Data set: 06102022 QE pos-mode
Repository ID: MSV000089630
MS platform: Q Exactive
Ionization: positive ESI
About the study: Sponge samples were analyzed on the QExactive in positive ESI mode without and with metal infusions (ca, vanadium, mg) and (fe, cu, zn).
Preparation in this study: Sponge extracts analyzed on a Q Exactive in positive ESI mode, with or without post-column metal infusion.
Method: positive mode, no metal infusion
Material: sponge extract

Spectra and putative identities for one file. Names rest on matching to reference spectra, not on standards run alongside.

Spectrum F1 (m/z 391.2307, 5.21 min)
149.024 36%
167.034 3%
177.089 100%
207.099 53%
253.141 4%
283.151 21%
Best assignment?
[M+H]+, C15H30N6O6, COCN(COC)c1nc(N(COC)COC)nc(N(COC)COC)n1, Hexa(methoxymethyl)melamine [level 2]. Class: Organonitrogen compounds.
Annotated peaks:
  177.089 C7H9N6+
  207.099 C8H11N6O+
  253.141 C9H21N2O6+

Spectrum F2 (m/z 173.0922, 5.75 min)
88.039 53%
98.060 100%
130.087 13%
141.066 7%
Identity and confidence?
The ion is C7H13N2O3+.
Annotated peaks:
  88.039 C3H6NO2+
  98.060 C5H8NO+
  130.087 C6H12NO2+
  141.066 C6H9N2O2+

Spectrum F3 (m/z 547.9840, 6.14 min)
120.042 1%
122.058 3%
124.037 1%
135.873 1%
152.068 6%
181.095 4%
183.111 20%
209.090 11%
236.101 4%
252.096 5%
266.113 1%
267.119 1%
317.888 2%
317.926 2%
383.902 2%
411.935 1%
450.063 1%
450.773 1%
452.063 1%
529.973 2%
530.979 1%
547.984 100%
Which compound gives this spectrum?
Best formula C16H13BrFN9O5 as [M+K]+; not identified further.
Annotated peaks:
  452.063 C16H12FKN9O4+
  529.973 C16H11BrFKN9O4+
  547.984 C16H13BrFKN9O5+ precursor

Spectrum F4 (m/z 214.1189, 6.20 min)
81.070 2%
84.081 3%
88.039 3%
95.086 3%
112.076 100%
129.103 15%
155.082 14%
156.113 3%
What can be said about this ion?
Tentative composition C9H16N3O3+.
Annotated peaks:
  112.076 C6H10NO+
  129.103 C6H13N2O+
  155.082 C7H11N2O2+

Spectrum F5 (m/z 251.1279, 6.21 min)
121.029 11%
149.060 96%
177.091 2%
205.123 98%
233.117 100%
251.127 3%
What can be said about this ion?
Ion C14H19O4+, likely [M+H]+ of C14H18O4; structure open. Class: Organooxygen compounds.
Annotated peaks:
  121.029 C7H5O2+
  149.060 C9H9O2+
  205.123 C13H17O2+
  233.117 C14H17O3+
  251.127 C14H19O4+ precursor
Candidates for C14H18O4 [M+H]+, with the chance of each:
  5-(4-ethoxyphenyl)-3-methyl-5-oxopentanoic acid, CCOc1ccc(C(=O)CC(C)CC(=O)O)cc1, p=0.22
  6-(4-ethoxyphenyl)-6-oxohexanoic acid, CCOc1ccc(C(=O)CCCCC(=O)O)cc1, p=0.17
  something else, p=0.61

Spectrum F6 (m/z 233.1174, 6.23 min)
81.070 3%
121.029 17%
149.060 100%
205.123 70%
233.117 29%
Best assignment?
The ion is C14H17O3+. Class: Organooxygen compounds.
Annotated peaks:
  121.029 C7H5O2+
  149.060 C9H9O2+
  205.123 C13H17O2+
  233.117 C14H17O3+ precursor

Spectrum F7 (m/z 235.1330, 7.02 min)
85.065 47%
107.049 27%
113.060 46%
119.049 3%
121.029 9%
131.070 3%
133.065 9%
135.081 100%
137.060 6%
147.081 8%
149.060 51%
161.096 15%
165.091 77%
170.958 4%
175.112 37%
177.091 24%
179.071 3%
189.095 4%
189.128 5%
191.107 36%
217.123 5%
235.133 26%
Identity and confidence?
The ion is C14H19O3+.
Annotated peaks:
  85.065 C5H9O+
  107.049 C7H7O+
  113.060 C6H9O2+
  121.029 C7H5O2+
  133.065 C9H9O+
  135.081 C9H11O+
  137.060 C8H9O2+
  147.081 C10H11O+
  149.060 C9H9O2+
  161.096 C11H13O+
  165.091 C10H13O2+
  175.112 C12H15O+
  177.091 C11H13O2+
  189.128 C13H17O+
  191.107 C12H15O2+
  217.123 C14H17O2+
  235.133 C14H19O3+ precursor

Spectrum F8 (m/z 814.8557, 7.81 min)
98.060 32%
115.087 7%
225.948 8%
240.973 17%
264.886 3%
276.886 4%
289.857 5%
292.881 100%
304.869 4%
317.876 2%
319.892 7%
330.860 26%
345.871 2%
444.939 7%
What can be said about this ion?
[M+H]+, C24H26Br4N4O8, OC1C(Br)=C(OC)C(Br)=CC12CC(C(=O)NCCCCNC(=O)C1=NOC3(C=C(Br)C(OC)=C(Br)C3O)C1)=NO2, Aerothionin [level 2]. (Azolines)

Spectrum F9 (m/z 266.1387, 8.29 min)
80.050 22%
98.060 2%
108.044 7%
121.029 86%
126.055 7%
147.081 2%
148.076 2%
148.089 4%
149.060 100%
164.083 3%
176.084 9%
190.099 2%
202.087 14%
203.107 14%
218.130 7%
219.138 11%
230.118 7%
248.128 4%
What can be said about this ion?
The ion is C14H20NO4+.
Annotated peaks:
  80.050 C5H6N+
  108.044 C6H6NO+
  121.029 C7H5O2+
  126.055 C6H8NO2+
  149.060 C9H9O2+
  202.087 C12H12NO2+
  203.107 C13H15O2+
  230.118 C14H16NO2+

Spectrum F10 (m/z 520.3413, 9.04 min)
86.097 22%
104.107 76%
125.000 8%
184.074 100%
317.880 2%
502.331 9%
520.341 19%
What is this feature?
lysophosphatidylcholine; LPC 18:2; C26H50NO7P; [M+H]+.
Annotated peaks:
  86.097 C5H12N+
  104.107 C5H14NO+
  125.000 C2H6O4P+
  184.074 C5H15NO4P+
  502.331 C26H49NO6P+
  520.341 C26H51NO7P+ precursor

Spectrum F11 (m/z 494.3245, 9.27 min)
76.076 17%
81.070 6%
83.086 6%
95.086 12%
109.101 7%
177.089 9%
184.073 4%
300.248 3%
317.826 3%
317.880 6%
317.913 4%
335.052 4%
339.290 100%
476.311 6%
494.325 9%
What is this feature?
Ion C24H49NO7P+, likely [M+H]+ of C24H48NO7P; structure open. Class: Glycerophospholipids.
Annotated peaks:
  76.076 C3H10NO+
  81.070 C6H9+
  83.086 C6H11+
  95.086 C7H11+
  109.101 C8H13+
  184.073 C5H15NO4P+
  339.290 C21H39O3+
  494.325 C24H49NO7P+ precursor
Candidates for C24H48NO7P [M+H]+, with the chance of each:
  CCCCCCCCC=CCCCCCCCC(=O)OCC(O)COP(=O)(O)OCCNC (in silico), p=0.14
  CCCCCCCCC=CCCCCCCCC(=O)OC(CO)COP(=O)(O)OCCNC (in silico), p=0.08
  something else, p=0.78

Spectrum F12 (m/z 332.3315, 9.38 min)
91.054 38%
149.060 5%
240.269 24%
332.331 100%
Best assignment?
The ion is C23H42N+. Class: Benzene and substituted derivatives.
Annotated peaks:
  91.054 C7H7+
  240.269 C16H34N+
  332.331 C23H42N+ precursor

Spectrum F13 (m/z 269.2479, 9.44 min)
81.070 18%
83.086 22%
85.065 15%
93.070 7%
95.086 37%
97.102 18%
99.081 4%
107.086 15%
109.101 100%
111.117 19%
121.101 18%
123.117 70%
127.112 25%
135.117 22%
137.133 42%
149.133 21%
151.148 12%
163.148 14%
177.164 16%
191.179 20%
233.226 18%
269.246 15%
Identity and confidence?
Ion C17H33O2+, likely [M+H]+ of C17H32O2; structure open.
Annotated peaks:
  81.070 C6H9+
  83.086 C6H11+
  85.065 C5H9O+
  93.070 C7H9+
  95.086 C7H11+
  97.102 C7H13+
  99.081 C6H11O+
  107.086 C8H11+
  109.101 C8H13+
  111.117 C8H15+
  121.101 C9H13+
  123.117 C9H15+
  127.112 C8H15O+
  135.117 C10H15+
  137.133 C10H17+
  151.148 C11H19+
  191.179 C14H23+
  233.226 C17H29+
  269.246 C17H33O2+ precursor

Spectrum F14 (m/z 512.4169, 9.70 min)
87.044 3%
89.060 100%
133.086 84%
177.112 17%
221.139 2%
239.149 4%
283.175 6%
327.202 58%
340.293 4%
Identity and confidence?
Ion C26H58NO8+, likely [M+NH4]+ of C26H54O8; structure open. Class: Organooxygen compounds.
Annotated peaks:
  89.060 C4H9O2+
  133.086 C6H13O3+
  177.112 C8H17O4+
  239.149 C10H23O6+
  283.175 C12H27O7+
  327.202 C14H31O8+
Candidates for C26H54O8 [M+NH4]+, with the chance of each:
  Dodecylheptaglycol, CCCCCCCCCCCCOCCOCCOCCOCCOCCOCCOCCO, p=0.30
  CCCCCCCCCCC(C)OCCOCCOCCOCCOCCOCCOCCO (in silico), p=0.05
  something else, p=0.65

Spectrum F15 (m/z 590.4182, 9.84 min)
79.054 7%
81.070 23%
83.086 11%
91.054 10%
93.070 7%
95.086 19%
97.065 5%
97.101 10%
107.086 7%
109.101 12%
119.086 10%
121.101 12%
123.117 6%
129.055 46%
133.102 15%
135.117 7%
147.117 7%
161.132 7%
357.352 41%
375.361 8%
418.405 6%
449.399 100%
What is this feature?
The ion is C31H61NO7P+. Class: Glycerophospholipids.
Annotated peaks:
  79.054 C6H7+
  81.070 C6H9+
  83.086 C6H11+
  91.054 C7H7+
  93.070 C7H9+
  95.086 C7H11+
  97.065 C6H9O+
  97.101 C7H13+
  107.086 C8H11+
  109.101 C8H13+
  119.086 C9H11+
  121.101 C9H13+
  123.117 C9H15+
  129.055 C6H9O3+
  133.102 C10H13+
  135.117 C10H15+
  147.117 C11H15+
  161.132 C12H17+
  357.352 C26H45+
  418.405 C28H52NO+
  449.399 C29H53O3+

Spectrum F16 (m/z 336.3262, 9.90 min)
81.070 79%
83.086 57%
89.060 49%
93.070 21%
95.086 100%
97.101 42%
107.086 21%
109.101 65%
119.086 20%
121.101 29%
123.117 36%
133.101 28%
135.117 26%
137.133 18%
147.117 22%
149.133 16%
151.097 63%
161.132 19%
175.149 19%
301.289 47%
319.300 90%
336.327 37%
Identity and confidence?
The ion is C22H42NO+.
Annotated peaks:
  81.070 C6H9+
  83.086 C6H11+
  93.070 C7H9+
  95.086 C7H11+
  97.101 C7H13+
  107.086 C8H11+
  109.101 C8H13+
  119.086 C9H11+
  121.101 C9H13+
  123.117 C9H15+
  133.101 C10H13+
  135.117 C10H15+
  137.133 C10H17+
  147.117 C11H15+
  149.133 C11H17+
  161.132 C12H17+
  175.149 C13H19+
  301.289 C22H37+
  319.300 C22H39O+
  336.327 C22H42NO+ precursor

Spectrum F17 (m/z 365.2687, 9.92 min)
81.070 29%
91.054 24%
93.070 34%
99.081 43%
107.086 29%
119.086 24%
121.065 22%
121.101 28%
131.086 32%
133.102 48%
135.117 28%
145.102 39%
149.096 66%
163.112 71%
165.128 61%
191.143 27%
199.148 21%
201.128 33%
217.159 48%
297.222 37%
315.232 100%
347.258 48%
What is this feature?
The ion is C22H37O4+.
Annotated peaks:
  81.070 C6H9+
  91.054 C7H7+
  93.070 C7H9+
  99.081 C6H11O+
  107.086 C8H11+
  119.086 C9H11+
  121.065 C8H9O+
  121.101 C9H13+
  131.086 C10H11+
  133.102 C10H13+
  135.117 C10H15+
  145.102 C11H13+
  149.096 C10H13O+
  163.112 C11H15O+
  165.128 C11H17O+
  191.143 C13H19O+
  199.148 C15H19+
  217.159 C15H21O+
  297.222 C21H29O+
  315.232 C21H31O2+
  347.258 C22H35O3+

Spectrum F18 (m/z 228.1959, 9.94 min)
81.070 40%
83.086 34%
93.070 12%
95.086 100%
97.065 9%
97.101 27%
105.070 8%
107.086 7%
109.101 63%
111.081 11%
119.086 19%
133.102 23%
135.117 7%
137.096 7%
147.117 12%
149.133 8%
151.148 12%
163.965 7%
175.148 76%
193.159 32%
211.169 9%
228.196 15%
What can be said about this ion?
The ion is C13H26NO2+. Class: Fatty Acyls.
Annotated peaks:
  81.070 C6H9+
  83.086 C6H11+
  93.070 C7H9+
  95.086 C7H11+
  97.065 C6H9O+
  97.101 C7H13+
  105.070 C8H9+
  107.086 C8H11+
  109.101 C8H13+
  111.081 C7H11O+
  119.086 C9H11+
  133.102 C10H13+
  135.117 C10H15+
  147.117 C11H15+
  149.133 C11H17+
  151.148 C11H19+
  175.148 C13H19+
  193.159 C13H21O+
  211.169 C13H23O2+
  228.196 C13H26NO2+ precursor

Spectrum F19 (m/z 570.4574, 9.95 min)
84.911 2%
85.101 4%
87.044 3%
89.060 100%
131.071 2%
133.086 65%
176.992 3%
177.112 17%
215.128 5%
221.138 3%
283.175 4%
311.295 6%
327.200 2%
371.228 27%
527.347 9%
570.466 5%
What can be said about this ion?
Ion C29H64NO9+, likely [M+NH4]+ of C29H60O9; structure open. Class: Organooxygen compounds.
Annotated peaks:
  89.060 C4H9O2+
  133.086 C6H13O3+
  177.112 C8H17O4+
  215.128 C11H19O4+
  311.295 C20H39O2+
  371.228 C16H35O9+
Candidates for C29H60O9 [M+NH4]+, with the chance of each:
  CCCCCCCCCCCC(C)OCCOCCOCCOCCOCCOCCOCCOCCO, p=0.26
  CCCCCCCCCCCCCOCCOCCOCCOCCOCCOCCOCCOCCO, p=0.14
  CCCCCCCCCCC(CC)OCCOCCOCCOCCOCCOCCOCCOCCO (in silico), p=0.04
  CCCCCCC(CCCCCC)OCCOCCOCCOCCOCCOCCOCCOCCO (in silico), p=0.03
  something else, p=0.53

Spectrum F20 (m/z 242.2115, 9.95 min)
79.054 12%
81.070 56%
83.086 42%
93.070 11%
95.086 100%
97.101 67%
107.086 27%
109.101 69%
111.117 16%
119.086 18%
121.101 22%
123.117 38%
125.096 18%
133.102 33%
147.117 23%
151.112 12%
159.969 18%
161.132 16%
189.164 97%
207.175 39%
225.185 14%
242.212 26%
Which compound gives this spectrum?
The ion is C14H28NO2+.
Annotated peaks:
  79.054 C6H7+
  81.070 C6H9+
  83.086 C6H11+
  93.070 C7H9+
  95.086 C7H11+
  97.101 C7H13+
  107.086 C8H11+
  109.101 C8H13+
  111.117 C8H15+
  119.086 C9H11+
  121.101 C9H13+
  123.117 C9H15+
  125.096 C8H13O+
  133.102 C10H13+
  147.117 C11H15+
  161.132 C12H17+
  189.164 C14H21+
  207.175 C14H23O+
  225.185 C14H25O2+
  242.212 C14H28NO2+ precursor
